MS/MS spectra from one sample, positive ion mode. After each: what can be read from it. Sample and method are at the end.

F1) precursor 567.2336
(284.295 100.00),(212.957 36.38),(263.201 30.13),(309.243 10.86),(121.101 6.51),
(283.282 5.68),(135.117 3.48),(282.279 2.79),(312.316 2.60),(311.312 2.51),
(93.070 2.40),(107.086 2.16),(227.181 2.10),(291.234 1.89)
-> Not annotated. RT = 711 s

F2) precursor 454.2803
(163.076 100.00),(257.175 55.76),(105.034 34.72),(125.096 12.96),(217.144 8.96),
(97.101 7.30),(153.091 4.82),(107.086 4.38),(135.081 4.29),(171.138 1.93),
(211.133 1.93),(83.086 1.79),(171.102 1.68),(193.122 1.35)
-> Composition C24H40NO7+; not identified further. Class: Benzene and substituted derivatives. RT = 645 s.
Peak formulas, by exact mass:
97.101 C7H13+
105.034 C7H5O+
107.086 C8H11+
125.096 C8H13O+
135.081 C9H11O+
153.091 C9H13O2+
163.076 C10H11O2+
217.144 C11H21O4+
257.175 C14H25O4+

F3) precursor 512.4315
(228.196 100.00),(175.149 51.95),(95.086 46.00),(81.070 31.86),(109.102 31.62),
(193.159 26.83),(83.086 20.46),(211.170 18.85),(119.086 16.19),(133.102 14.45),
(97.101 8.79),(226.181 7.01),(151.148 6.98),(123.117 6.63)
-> Tentative composition C30H58NO5+. RT = 717 s.
Peak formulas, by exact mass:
81.070 C6H9+
83.086 C6H11+
95.086 C7H11+
97.101 C7H13+
109.102 C8H13+
119.086 C9H11+
123.117 C9H15+
133.102 C10H13+
151.148 C11H19+
175.149 C13H19+
193.159 C13H21O+
211.170 C13H23O2+
226.181 C13H24NO2+
228.196 C13H26NO2+

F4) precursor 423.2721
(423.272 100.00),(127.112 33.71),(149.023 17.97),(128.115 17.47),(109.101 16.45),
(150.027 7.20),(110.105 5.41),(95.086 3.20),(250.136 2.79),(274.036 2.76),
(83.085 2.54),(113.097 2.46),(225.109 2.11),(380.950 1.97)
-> C22H40NaO6+; most likely C22H40O6 as [M+Na]+. No structure assigned. Another ion of the same compound would help confirm this. RT = 661 s.
Peak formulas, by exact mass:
83.085 C6H11+
95.086 C7H11+
109.101 C8H13+
113.097 C7H13O+
127.112 C8H15O+
149.023 C8H5O3+
423.272 C22H40NaO6+ precursor

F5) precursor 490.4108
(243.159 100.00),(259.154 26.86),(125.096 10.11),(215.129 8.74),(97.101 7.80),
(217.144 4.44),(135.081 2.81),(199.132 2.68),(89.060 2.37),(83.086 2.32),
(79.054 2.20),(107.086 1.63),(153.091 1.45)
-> Level 4: C27H52O6 | [M+NH4]+. RT = 719 s.
Peak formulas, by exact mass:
97.101 C7H13+
125.096 C8H13O+
215.129 C11H19O4+
217.144 C11H21O4+
243.159 C13H23O4+
259.154 C13H23O5+

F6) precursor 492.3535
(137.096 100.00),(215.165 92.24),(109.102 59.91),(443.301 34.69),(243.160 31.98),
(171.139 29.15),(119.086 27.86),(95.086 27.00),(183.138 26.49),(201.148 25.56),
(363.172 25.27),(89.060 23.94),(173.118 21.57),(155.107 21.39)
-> C25H50NO8+; most likely C25H46O8 as [M+NH4]+. No structure assigned. RT = 652 s.
Peak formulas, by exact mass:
89.060 C4H9O2+
95.086 C7H11+
109.102 C8H13+
119.086 C9H11+
137.096 C9H13O+
155.107 C9H15O2+
171.139 C10H19O2+
173.118 C9H17O3+
183.138 C11H19O2+
201.148 C11H21O3+
215.165 C12H23O3+
243.160 C13H23O4+
443.301 C24H43O7+

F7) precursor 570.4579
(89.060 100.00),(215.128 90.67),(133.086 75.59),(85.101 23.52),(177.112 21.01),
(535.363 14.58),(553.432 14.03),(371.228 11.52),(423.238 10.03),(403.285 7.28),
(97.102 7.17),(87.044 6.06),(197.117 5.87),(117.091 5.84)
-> C29H64NO9+; most likely C29H60O9 as [M+NH4]+. No structure assigned. RT = 650 s.
Ranked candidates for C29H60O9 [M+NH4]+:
CCCCCCCCCCCCCOCCOCCOCCOCCOCCOCCOCCOCCO (0.30)
CC(C)CCCCCCCCCCOCCOCCOCCOCCOCCOCCOCCOCCO (0.07)
none of these (0.63)
Peak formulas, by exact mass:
85.101 C6H13+
87.044 C4H7O2+
89.060 C4H9O2+
97.102 C7H13+
117.091 C6H13O2+
133.086 C6H13O3+
177.112 C8H17O4+
197.117 C11H17O3+
215.128 C11H19O4+
371.228 C16H35O9+
553.432 C29H61O9+

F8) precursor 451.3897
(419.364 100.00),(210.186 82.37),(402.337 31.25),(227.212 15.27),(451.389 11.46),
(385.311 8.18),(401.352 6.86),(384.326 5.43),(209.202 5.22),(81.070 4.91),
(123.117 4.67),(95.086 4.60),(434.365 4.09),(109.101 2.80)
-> Composition C27H51N2O3+; not identified further. RT = 635 s.
Peak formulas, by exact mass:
81.070 C6H9+
95.086 C7H11+
123.117 C9H15+
209.202 C13H25N2+
210.186 C13H24NO+
227.212 C13H27N2O+
384.326 C26H42NO+
401.352 C26H45N2O+
402.337 C26H44NO2+
419.364 C26H47N2O2+
434.365 C27H48NO3+
451.389 C27H51N2O3+ precursor

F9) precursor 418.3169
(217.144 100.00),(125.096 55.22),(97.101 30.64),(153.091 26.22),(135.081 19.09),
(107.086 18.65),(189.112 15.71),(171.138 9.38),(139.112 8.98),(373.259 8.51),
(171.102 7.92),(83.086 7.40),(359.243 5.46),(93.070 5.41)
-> C22H44NO6+; most likely C22H40O6 as [M+NH4]+. No structure assigned. Class: Fatty Acyls. RT = 659 s.
Peak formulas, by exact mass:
83.086 C6H11+
93.070 C7H9+
97.101 C7H13+
107.086 C8H11+
125.096 C8H13O+
135.081 C9H11O+
139.112 C9H15O+
153.091 C9H13O2+
171.102 C9H15O3+
171.138 C10H19O2+
189.112 C9H17O4+
217.144 C11H21O4+
359.243 C19H35O6+
373.259 C20H37O6+

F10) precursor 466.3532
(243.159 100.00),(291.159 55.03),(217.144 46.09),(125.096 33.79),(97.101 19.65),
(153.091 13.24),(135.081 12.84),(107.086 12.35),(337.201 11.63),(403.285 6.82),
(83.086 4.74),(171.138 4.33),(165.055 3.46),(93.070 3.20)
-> C27H48NO5+; most likely C27H44O5 as [M+NH4]+. No structure assigned. RT = 686 s.
Ranked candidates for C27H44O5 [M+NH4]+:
CCOC(=O)CCCCCCCC(=O)OCCOc1ccc(C(C)(C)CC(C)(C)C)cc1 (in silico) (0.10)
none of these (0.90)
Peak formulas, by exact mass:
83.086 C6H11+
97.101 C7H13+
107.086 C8H11+
125.096 C8H13O+
135.081 C9H11O+
153.091 C9H13O2+
171.138 C10H19O2+
217.144 C11H21O4+
243.159 C13H23O4+
337.201 C19H29O5+
403.285 C25H39O4+

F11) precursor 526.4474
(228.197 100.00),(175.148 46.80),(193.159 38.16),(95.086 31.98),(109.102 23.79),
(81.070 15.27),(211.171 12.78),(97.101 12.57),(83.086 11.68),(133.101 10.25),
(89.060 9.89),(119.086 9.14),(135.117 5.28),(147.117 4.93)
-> Level 4: C31H60NO5+. RT = 707 s.
Peak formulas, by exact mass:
81.070 C6H9+
83.086 C6H11+
95.086 C7H11+
97.101 C7H13+
109.102 C8H13+
119.086 C9H11+
133.101 C10H13+
135.117 C10H15+
147.117 C11H15+
175.148 C13H19+
193.159 C13H21O+
211.171 C13H23O2+
228.197 C13H26NO2+

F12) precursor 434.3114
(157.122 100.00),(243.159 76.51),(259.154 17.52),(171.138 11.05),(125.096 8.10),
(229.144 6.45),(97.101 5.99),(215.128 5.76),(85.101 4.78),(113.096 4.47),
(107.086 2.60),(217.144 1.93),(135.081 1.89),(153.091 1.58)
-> Composition C22H44NO7+; not identified further. RT = 647 s.
Peak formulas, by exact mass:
85.101 C6H13+
97.101 C7H13+
113.096 C7H13O+
125.096 C8H13O+
157.122 C9H17O2+
171.138 C10H19O2+
215.128 C11H19O4+
229.144 C12H21O4+
243.159 C13H23O4+
259.154 C13H23O5+

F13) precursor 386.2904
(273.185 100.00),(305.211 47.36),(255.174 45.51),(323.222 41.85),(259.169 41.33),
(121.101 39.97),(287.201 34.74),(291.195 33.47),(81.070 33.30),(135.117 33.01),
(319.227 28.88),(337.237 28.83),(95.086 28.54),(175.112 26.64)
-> Tentative composition C21H40NO5+. RT = 646 s.
Peak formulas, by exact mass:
81.070 C6H9+
95.086 C7H11+
121.101 C9H13+
135.117 C10H15+
175.112 C12H15O+
255.174 C18H23O+
273.185 C18H25O2+
287.201 C19H27O2+
291.195 C18H27O3+
305.211 C19H29O3+
319.227 C20H31O3+
323.222 C19H31O4+
337.237 C20H33O4+

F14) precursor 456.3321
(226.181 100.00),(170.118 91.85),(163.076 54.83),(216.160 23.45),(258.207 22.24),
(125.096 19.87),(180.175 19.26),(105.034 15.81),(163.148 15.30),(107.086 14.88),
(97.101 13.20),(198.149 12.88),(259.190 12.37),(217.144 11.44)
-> Tentative composition C25H46NO6+. RT = 650 s.
Peak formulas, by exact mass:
97.101 C7H13+
105.034 C7H5O+
107.086 C8H11+
125.096 C8H13O+
163.076 C10H11O2+
163.148 C12H19+
170.118 C9H16NO2+
180.175 C12H22N+
198.149 C11H20NO2+
216.160 C11H22NO3+
217.144 C11H21O4+
226.181 C13H24NO2+
258.207 C14H28NO3+
259.190 C14H27O4+

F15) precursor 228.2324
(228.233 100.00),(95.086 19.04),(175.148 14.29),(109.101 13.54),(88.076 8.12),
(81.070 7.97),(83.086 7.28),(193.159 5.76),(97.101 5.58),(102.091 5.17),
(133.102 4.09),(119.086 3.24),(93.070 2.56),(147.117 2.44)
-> C14H30NO+; most likely C14H29NO as [M+H]+. No structure assigned. RT = 643 s.
Ranked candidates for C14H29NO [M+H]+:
Tetradecanamide, CCCCCCCCCCCCCC(N)=O (0.17)
NN-Dimethyllauramide, CCCCCCCCCCCC(=O)N(C)C (0.04)
none of these (0.79)
Peak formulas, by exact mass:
81.070 C6H9+
83.086 C6H11+
88.076 C4H10NO+
93.070 C7H9+
95.086 C7H11+
97.101 C7H13+
102.091 C5H12NO+
109.101 C8H13+
228.233 C14H30NO+ precursor

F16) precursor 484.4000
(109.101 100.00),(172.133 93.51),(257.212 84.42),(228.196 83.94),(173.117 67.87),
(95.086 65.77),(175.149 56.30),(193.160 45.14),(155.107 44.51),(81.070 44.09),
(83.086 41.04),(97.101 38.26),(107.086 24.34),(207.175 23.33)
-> Tentative composition C28H54NO5+. RT = 689 s.
Peak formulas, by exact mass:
81.070 C6H9+
83.086 C6H11+
95.086 C7H11+
97.101 C7H13+
107.086 C8H11+
109.101 C8H13+
155.107 C9H15O2+
172.133 C9H18NO2+
173.117 C9H17O3+
175.149 C13H19+
193.160 C13H21O+
207.175 C14H23O+
228.196 C13H26NO2+
257.212 C15H29O3+

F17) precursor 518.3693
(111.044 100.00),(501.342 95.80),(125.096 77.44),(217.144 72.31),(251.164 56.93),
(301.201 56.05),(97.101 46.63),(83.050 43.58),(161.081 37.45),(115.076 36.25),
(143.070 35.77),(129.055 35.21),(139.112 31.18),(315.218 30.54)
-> C27H52NO8+; most likely C27H48O8 as [M+NH4]+. No structure assigned. RT = 664 s.
Peak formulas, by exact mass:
83.050 C5H7O+
97.101 C7H13+
111.044 C6H7O2+
115.076 C6H11O2+
125.096 C8H13O+
129.055 C6H9O3+
139.112 C9H15O+
143.070 C7H11O3+
161.081 C7H13O4+
217.144 C11H21O4+
251.164 C15H23O3+
301.201 C16H29O5+
315.218 C17H31O5+
501.342 C27H49O8+

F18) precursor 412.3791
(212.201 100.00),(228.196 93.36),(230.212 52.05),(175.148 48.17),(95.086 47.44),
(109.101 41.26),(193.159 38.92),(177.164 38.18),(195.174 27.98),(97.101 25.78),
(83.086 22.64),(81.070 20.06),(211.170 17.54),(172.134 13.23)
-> Formula C25H49NO3 ([M+H]+), rings plus double bonds: 2. No structure assigned. RT = 718 s.
Peak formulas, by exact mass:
81.070 C6H9+
83.086 C6H11+
95.086 C7H11+
97.101 C7H13+
109.101 C8H13+
172.134 C9H18NO2+
175.148 C13H19+
177.164 C13H21+
193.159 C13H21O+
195.174 C13H23O+
211.170 C13H23O2+
212.201 C13H26NO+
228.196 C13H26NO2+
230.212 C13H28NO2+

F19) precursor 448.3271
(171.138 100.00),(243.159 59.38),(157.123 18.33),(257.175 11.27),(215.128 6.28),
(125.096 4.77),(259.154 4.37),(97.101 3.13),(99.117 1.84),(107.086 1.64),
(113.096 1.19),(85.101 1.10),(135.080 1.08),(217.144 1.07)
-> Tentative composition C23H46NO7+. RT = 656 s.
Peak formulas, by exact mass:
125.096 C8H13O+
157.123 C9H17O2+
171.138 C10H19O2+
215.128 C11H19O4+
243.159 C13H23O4+
257.175 C14H25O4+
259.154 C13H23O5+

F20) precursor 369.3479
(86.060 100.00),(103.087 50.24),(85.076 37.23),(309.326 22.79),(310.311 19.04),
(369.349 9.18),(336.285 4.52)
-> C22H45N2O2+; most likely C22H44N2O2 as [M+H]+. No structure assigned. RT = 691 s.
Ranked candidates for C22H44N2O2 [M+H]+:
CCCCCCCCCCCCCCCCCC(=O)NCCNC(C)=O (in silico) (0.17)
none of these (0.83)
Peak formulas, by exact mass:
85.076 C4H9N2+
86.060 C4H8NO+
103.087 C4H11N2O+
309.326 C20H41N2+
310.311 C20H40NO+
369.349 C22H45N2O2+ precursor

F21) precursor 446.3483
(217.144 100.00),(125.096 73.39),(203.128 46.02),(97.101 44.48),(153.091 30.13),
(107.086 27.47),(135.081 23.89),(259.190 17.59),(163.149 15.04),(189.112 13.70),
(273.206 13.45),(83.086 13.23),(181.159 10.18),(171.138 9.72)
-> C24H48NO6+; most likely C24H44O6 as [M+NH4]+. No structure assigned. Class: Fatty Acyls. RT = 676 s.
Ranked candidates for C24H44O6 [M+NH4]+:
O=C(O)CCCCCCCCCCCCCOC(=O)CCCCCCCCC(=O)O (in silico) (0.12)
none of these (0.88)
Peak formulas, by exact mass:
83.086 C6H11+
97.101 C7H13+
107.086 C8H11+
125.096 C8H13O+
135.081 C9H11O+
153.091 C9H13O2+
163.149 C12H19+
171.138 C10H19O2+
181.159 C12H21O+
189.112 C9H17O4+
203.128 C10H19O4+
217.144 C11H21O4+
259.190 C14H27O4+
273.206 C15H29O4+

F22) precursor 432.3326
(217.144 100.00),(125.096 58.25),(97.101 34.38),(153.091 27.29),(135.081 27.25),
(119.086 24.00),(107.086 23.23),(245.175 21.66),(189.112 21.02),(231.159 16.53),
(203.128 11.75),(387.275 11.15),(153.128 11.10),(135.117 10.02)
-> Composition C23H46NO6+; not identified further. Class: Fatty Acyls. RT = 667 s.
Peak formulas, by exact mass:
97.101 C7H13+
107.086 C8H11+
119.086 C9H11+
125.096 C8H13O+
135.081 C9H11O+
135.117 C10H15+
153.091 C9H13O2+
153.128 C10H17O+
189.112 C9H17O4+
203.128 C10H19O4+
217.144 C11H21O4+
231.159 C12H23O4+
245.175 C13H25O4+
387.275 C21H39O6+

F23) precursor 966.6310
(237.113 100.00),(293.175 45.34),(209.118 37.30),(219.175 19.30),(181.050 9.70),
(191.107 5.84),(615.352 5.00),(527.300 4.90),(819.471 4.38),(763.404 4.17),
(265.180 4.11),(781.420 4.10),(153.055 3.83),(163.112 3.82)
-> Not annotated. RT = 699 s

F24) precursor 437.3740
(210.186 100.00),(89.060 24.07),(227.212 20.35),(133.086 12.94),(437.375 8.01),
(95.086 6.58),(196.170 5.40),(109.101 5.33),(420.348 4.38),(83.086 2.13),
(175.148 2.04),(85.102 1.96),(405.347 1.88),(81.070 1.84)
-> Composition C26H49N2O3+; not identified further. RT = 636 s.
Peak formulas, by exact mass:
95.086 C7H11+
109.101 C8H13+
196.170 C12H22NO+
210.186 C13H24NO+
227.212 C13H27N2O+
420.348 C26H46NO3+
437.375 C26H49N2O3+ precursor

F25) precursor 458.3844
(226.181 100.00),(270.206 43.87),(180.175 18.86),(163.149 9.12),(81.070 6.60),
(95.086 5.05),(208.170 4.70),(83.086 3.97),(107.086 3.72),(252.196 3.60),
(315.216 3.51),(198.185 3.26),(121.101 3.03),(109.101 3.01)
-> Tentative composition C26H52NO5+. RT = 668 s.
Peak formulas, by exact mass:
81.070 C6H9+
95.086 C7H11+
163.149 C12H19+
180.175 C12H22N+
208.170 C13H22NO+
226.181 C13H24NO2+
270.206 C15H28NO3+

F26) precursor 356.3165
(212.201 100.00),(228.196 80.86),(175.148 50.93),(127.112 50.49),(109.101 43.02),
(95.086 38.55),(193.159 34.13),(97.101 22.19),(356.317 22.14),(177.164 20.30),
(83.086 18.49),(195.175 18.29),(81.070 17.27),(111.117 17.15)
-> Composition C21H42NO3+; not identified further. RT = 662 s.
Peak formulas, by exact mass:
81.070 C6H9+
83.086 C6H11+
95.086 C7H11+
97.101 C7H13+
109.101 C8H13+
111.117 C8H15+
127.112 C8H15O+
175.148 C13H19+
177.164 C13H21+
193.159 C13H21O+
195.175 C13H23O+
212.201 C13H26NO+
228.196 C13H26NO2+
356.317 C21H42NO3+ precursor

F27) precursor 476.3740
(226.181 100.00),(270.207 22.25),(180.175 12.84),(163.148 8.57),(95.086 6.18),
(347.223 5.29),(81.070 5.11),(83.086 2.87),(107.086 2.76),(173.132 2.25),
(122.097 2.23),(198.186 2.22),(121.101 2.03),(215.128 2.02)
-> Tentative composition C29H50NO4+. RT = 676 s.
Peak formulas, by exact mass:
81.070 C6H9+
95.086 C7H11+
163.148 C12H19+
180.175 C12H22N+
226.181 C13H24NO2+
270.207 C15H28NO3+
347.223 C21H31O4+

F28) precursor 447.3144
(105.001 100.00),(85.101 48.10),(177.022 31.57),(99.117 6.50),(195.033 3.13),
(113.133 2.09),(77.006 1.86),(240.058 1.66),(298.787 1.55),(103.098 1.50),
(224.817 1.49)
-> C24H47O5S+; most likely C24H46O5S as [M+H]+. No structure assigned. RT = 701 s.
Peak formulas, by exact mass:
85.101 C6H13+
99.117 C7H15+
105.001 C3H5O2S+
177.022 C6H9O4S+

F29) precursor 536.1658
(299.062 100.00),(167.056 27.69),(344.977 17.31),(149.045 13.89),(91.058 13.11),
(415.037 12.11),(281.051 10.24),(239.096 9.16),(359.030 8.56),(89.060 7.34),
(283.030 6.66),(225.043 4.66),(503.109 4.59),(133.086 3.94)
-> No confident match or formula. RT = 701 s

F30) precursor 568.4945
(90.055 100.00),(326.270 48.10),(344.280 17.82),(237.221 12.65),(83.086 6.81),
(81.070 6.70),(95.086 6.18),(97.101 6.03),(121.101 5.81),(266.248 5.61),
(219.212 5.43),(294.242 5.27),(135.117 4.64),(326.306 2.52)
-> Composition C34H66NO5+; not identified further. Class: Carboxylic acids and derivatives. RT = 713 s.
Peak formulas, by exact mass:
81.070 C6H9+
83.086 C6H11+
90.055 C3H8NO2+
95.086 C7H11+
97.101 C7H13+
121.101 C9H13+
135.117 C10H15+
219.212 C16H27+
237.221 C16H29O+
266.248 C17H32NO+
294.242 C18H32NO2+
326.270 C19H36NO3+
344.280 C19H38NO4+

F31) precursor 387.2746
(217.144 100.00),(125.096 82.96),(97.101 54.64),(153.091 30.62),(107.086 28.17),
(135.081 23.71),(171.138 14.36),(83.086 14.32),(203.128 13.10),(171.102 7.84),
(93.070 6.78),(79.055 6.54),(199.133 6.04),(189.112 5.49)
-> C21H39O6+; most likely C21H38O6 as [M+H]+. No structure assigned. Class: Fatty Acyls. RT = 653 s.
Ranked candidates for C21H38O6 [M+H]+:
CCOC(=O)CCCCCCCOC(=O)CCCCCCCC(=O)OCC (in silico) (0.15)
none of these (0.85)
Peak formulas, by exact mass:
79.055 C6H7+
83.086 C6H11+
93.070 C7H9+
97.101 C7H13+
107.086 C8H11+
125.096 C8H13O+
135.081 C9H11O+
153.091 C9H13O2+
171.102 C9H15O3+
171.138 C10H19O2+
189.112 C9H17O4+
199.133 C11H19O3+
203.128 C10H19O4+
217.144 C11H21O4+

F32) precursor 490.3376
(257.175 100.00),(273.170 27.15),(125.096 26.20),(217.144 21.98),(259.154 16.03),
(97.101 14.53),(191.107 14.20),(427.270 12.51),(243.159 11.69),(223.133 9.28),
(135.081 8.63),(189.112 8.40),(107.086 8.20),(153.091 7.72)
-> Composition C25H48NO8+; not identified further. RT = 652 s.
Peak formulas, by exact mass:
97.101 C7H13+
107.086 C8H11+
125.096 C8H13O+
135.081 C9H11O+
153.091 C9H13O2+
189.112 C9H17O4+
191.107 C12H15O2+
217.144 C11H21O4+
223.133 C13H19O3+
243.159 C13H23O4+
257.175 C14H25O4+
259.154 C13H23O5+
273.170 C14H25O5+
427.270 C23H39O7+

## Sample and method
Instrument: Q-Exactive
Study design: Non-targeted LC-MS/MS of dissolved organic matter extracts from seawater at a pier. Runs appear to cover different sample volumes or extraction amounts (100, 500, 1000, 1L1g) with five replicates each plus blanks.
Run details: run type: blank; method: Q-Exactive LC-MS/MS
Title: DOM Scripps Pier - 02162016
MassIVE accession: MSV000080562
